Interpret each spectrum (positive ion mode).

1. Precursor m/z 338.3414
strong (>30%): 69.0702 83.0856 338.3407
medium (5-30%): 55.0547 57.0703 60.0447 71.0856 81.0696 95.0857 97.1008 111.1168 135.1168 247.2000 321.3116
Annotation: Fragments: 83.0856 C6H11+, 69.0702 C5H9+. Ion formula C22H44NO+; adduct and structure open. Retention 3.5 min.

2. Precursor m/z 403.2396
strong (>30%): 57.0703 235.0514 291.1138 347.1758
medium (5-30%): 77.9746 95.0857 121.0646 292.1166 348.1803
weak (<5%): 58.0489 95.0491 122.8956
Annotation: Fragment formulas: 347.1758 C20H28O3P+, 235.0514 C12H12O3P+. Ion C24H36O3P+, likely [M+H]+ of C24H35O3P; structure open. Retention 3.0 min.
Ranked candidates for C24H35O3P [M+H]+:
CC(C)(C)c1ccc(OP(O)Oc2ccc(C(C)(C)C)cc2C(C)(C)C)cc1, p=12%
CC(C)(C)c1ccc(OP(O)Oc2ccccc2C(C)(C)C)c(C(C)(C)C)c1, p=9%
CCCCOP(Oc1ccc(C(C)(C)C)cc1)Oc1ccc(C(C)(C)C)cc1 (in silico), p=4%
other, p=75%

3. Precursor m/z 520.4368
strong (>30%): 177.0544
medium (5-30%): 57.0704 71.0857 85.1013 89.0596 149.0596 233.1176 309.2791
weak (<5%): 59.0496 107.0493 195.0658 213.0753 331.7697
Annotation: Peaks explained: 309.2791 C20H37O2+, 177.0544 C10H9O3+, 149.0596 C9H9O2+, 57.0704 C4H9+. Ion C32H58NO4+, likely [M+NH4]+ of C32H54O4; structure open. Retention 2.9 min.

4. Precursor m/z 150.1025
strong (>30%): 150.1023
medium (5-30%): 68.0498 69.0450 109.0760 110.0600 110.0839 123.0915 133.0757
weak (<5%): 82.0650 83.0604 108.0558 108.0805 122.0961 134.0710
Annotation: Fragment formulas: 133.0757 C8H9N2+, 109.0760 C6H9N2+, 69.0450 C3H5N2+. Ion formula C8H12N3+; adduct and structure open. Retention 3.5 min.

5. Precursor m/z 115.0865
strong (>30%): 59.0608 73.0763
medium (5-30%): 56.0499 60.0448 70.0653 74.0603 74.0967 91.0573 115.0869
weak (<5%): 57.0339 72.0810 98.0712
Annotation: Main product ions: 73.0763 C3H9N2+, 59.0608 C2H7N2+. Ion C5H11N2O+, likely [M+H]+ of C5H10N2O; structure open. Retention 3.3 min.

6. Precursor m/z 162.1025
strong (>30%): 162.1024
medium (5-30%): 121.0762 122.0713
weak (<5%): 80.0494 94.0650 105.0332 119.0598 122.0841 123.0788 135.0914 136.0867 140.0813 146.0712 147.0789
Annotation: Main product ions: 122.0713 C6H8N3+, 121.0762 C7H9N2+. Ion formula C9H12N3+; adduct and structure open. Retention 3.4 min.

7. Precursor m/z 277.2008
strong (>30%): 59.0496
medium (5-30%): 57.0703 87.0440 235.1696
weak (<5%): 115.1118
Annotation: Fragment formulas: 87.0440 C4H7O2+, 59.0496 C3H7O+, 57.0703 C4H9+. Ion C14H29O5+, likely [M+H]+ of C14H28O5; structure open. Retention 2.6 min.

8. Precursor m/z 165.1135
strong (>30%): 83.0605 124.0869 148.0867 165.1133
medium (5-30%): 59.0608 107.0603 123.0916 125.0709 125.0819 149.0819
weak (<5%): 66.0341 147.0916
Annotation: Assigned ions: 148.0867 C8H10N3+, 124.0869 C6H10N3+, 83.0605 C4H7N2+. Ion formula C8H13N4+; adduct and structure open. Retention 3.2 min.

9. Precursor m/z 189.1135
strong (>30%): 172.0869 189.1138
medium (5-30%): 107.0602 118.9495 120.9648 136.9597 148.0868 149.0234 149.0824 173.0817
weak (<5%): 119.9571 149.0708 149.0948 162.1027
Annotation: Main product ions: 173.0817 C9H9N4+, 172.0869 C10H10N3+, 162.1027 C9H12N3+, 149.0824 C7H9N4+, 148.0868 C8H10N3+, 107.0602 C6H7N2+. Ion formula C10H13N4+; adduct and structure open. Retention 3.1 min.

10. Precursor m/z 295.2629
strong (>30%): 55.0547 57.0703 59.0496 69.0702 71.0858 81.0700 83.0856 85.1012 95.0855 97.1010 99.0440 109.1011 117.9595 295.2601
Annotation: No annotation. Retention 2.7 min.

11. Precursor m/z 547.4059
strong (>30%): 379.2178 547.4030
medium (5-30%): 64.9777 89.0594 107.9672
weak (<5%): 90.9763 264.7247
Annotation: Not annotated. Retention 3.2 min.

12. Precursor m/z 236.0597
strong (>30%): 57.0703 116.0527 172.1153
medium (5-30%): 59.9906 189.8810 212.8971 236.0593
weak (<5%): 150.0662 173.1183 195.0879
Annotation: No annotation. Retention 2.8 min.

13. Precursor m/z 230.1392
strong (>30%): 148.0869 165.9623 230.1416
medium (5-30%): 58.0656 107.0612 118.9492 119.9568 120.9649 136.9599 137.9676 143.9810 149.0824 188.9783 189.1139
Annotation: Unassigned. Retention 3.6 min.

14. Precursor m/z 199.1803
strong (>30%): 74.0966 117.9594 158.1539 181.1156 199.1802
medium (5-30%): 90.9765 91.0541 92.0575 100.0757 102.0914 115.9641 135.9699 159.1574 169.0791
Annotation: Fragments: 158.1539 C9H20NO+, 100.0757 C5H10NO+, 74.0966 C4H12N+. Ion formula C11H23N2O+; adduct and structure open. Retention 3.0 min.

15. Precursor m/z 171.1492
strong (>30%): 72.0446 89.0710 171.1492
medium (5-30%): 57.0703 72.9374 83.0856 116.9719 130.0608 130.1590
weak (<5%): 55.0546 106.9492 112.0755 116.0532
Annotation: Main product ions: 89.0710 C3H9N2O+, 83.0856 C6H11+, 72.0446 C3H6NO+. Ion C9H19N2O+, likely [M+H]+ of C9H18N2O; structure open. Retention 3.1 min.
Ranked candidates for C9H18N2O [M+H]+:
3-Cyclohexyl-1,1-dimethylurea, CN(C)C(=O)NC1CCCCC1, p=27%
other, p=73%

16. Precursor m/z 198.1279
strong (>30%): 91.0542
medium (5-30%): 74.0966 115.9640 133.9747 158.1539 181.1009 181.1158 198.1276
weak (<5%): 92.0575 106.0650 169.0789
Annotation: Assigned ions: 181.1009 C14H13+, 91.0542 C7H7+. Ion formula C14H16N+; adduct and structure open. Retention 3.1 min.

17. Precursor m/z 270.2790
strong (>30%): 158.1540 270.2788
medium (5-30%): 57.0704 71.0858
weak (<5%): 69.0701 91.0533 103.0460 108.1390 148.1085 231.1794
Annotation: Fragments: 158.1540 C9H20NO+, 71.0858 C5H11+. Ion formula C17H36NO+; adduct and structure open. Retention 2.9 min.

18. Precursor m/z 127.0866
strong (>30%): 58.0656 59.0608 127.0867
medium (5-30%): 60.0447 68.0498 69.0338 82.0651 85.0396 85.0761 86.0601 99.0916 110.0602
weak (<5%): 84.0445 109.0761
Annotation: Fragments: 85.0761 C4H9N2+, 59.0608 C2H7N2+, 58.0656 C3H8N+. Ion formula C6H11N2O+; adduct and structure open. Retention 3.1 min.

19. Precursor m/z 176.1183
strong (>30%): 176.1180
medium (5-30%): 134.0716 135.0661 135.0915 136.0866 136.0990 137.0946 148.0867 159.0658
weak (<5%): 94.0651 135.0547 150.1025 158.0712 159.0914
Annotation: Fragment formulas: 159.0914 C10H11N2+, 150.1025 C8H12N3+, 148.0867 C8H10N3+, 136.0866 C7H10N3+, 135.0915 C8H11N2+, 134.0716 C7H8N3+. Ion formula C10H14N3+; adduct and structure open. Retention 3.3 min.

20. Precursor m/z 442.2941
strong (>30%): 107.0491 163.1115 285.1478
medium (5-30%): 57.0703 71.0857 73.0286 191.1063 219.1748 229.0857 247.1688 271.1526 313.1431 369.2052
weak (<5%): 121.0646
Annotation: Peaks explained: 285.1478 C18H21O3+, 163.1115 C11H15O+, 107.0491 C7H7O+. Ion C27H40NO4+, likely [M+NH4]+ of C27H36O4; structure open. Retention 2.7 min.

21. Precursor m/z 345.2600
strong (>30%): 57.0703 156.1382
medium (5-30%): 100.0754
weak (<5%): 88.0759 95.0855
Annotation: Not annotated. Retention 2.8 min.

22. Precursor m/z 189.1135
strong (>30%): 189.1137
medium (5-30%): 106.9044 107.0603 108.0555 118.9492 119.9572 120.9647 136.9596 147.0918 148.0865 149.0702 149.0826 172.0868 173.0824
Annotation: Peaks explained: 172.0868 C10H10N3+, 148.0865 C8H10N3+. Ion formula C10H13N4+; adduct and structure open. Retention 3.6 min.

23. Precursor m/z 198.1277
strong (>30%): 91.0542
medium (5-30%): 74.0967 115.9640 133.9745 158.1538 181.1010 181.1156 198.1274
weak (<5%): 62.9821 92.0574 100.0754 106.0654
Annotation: Main product ions: 181.1010 C14H13+, 91.0542 C7H7+. Ion formula C14H16N+; adduct and structure open. Likely class: Benzene and substituted derivatives. Retention 3.6 min.

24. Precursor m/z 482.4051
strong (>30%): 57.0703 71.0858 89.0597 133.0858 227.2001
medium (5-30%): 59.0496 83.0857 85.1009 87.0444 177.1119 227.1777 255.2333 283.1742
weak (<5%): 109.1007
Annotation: Fragment formulas: 227.2001 C14H27O2+, 57.0703 C4H9+. Ion C25H56NO7+, likely [M+NH4]+ of C25H52O7; structure open. Retention 2.8 min.
Ranked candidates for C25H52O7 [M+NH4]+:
CCCCCCCCCCCCCOCCOCCOCCOCCOCCOCCO, p=46%
CC(C)CCCCCCCCCCOCCOCCOCCOCCOCCOCCO, p=4%
other, p=50%

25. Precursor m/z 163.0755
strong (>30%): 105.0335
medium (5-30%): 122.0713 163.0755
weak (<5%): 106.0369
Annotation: Ion formula C10H11O2+; adduct and structure open. Retention 2.7 min.
Ranked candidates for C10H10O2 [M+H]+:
Benzoylacetone, CC(=O)CC(=O)c1ccccc1, p=41%
Allyl benzoate, C=CCOC(=O)c1ccccc1, p=10%
other, p=49%

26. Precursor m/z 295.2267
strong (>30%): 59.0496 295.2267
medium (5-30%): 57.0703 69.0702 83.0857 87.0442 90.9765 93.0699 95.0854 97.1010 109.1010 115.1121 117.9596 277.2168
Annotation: Fragment formulas: 277.2168 C18H29O2+, 95.0854 C7H11+, 59.0496 C3H7O+. Ion formula C18H31O3+; adduct and structure open. Retention 2.6 min.

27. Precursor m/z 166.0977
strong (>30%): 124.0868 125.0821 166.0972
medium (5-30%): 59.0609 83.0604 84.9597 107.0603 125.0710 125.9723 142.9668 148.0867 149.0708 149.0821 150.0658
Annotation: Main product ions: 149.0708 C8H9N2O+, 148.0867 C8H10N3+, 125.0710 C6H9N2O+, 124.0868 C6H10N3+, 107.0603 C6H7N2+, 83.0604 C4H7N2+. Ion C8H12N3O+, likely [M+H]+ of C8H11N3O; structure open. Retention 2.6 min.

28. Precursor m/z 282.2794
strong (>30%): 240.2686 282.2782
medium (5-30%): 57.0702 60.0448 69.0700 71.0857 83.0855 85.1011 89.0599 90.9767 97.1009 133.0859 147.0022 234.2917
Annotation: Main product ions: 240.2686 C16H34N+, 60.0448 C2H6NO+. Ion formula C18H36NO+; adduct and structure open. Retention 3.2 min.
Ranked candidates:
CCCCCCC=CCCCCCCCCNC(C)=O as [M+H]+ (in silico), p=13%
N-[(2S,3R)-3-hydroxyhexadecan-2-yl]acetamide, CCCCCCCCCCCCCC(O)C(C)NC(C)=O as [M+H-H2O]+, p=8%
other, p=79%

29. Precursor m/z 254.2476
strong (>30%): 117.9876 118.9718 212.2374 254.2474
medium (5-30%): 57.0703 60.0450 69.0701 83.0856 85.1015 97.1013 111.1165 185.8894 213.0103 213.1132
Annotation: Fragments: 212.2374 C14H30N+, 97.1013 C7H13+, 83.0856 C6H11+, 69.0701 C5H9+. Ion formula C16H32NO+; adduct and structure open. Retention 3.1 min.
Ranked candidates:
N-(3-hydroxytetradecan-2-yl)acetamide, CCCCCCCCCCCC(O)C(C)NC(C)=O as [M+H-H2O]+, p=24%
N-[(Z)-tetradec-9-enyl]acetamide, CCCCC=CCCCCCCCCNC(C)=O as [M+H]+, p=15%
other, p=61%

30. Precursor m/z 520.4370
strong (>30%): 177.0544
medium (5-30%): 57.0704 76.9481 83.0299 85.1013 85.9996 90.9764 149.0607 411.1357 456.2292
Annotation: Assigned ions: 177.0544 C10H9O3+, 85.1013 C6H13+, 57.0704 C4H9+. Ion C32H58NO4+, likely [M+NH4]+ of C32H54O4; structure open. Retention 3.4 min.

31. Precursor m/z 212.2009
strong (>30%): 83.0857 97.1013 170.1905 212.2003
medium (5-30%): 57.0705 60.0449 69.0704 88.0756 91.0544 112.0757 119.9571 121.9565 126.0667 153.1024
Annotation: Peaks explained: 170.1905 C11H24N+, 97.1013 C7H13+, 83.0857 C6H11+, 60.0449 C2H6NO+. Ion formula C13H26NO+; adduct and structure open. Retention 3.2 min.

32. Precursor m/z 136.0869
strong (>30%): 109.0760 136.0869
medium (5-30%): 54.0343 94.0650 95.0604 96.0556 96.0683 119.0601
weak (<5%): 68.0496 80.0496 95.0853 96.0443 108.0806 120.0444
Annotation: Fragment formulas: 119.0601 C7H7N2+, 109.0760 C6H9N2+, 96.0556 C4H6N3+, 95.0604 C5H7N2+. Ion formula C7H10N3+; adduct and structure open. Retention 3.0 min.

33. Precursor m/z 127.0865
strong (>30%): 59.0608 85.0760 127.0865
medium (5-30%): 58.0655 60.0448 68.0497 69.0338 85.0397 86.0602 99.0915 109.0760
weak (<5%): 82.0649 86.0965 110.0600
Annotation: Main product ions: 85.0760 C4H9N2+, 69.0338 C4H5O+, 59.0608 C2H7N2+. Ion formula C6H11N2O+; adduct and structure open. Retention 3.6 min.

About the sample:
Mass spectrometer: Q Exactive
Study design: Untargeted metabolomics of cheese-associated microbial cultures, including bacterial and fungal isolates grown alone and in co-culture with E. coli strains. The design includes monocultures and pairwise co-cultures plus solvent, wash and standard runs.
Method: C18 RP-UHPLC positive, Q Exactive
Run type: blank
Project: cheese cultures - Jan 2018
Accession: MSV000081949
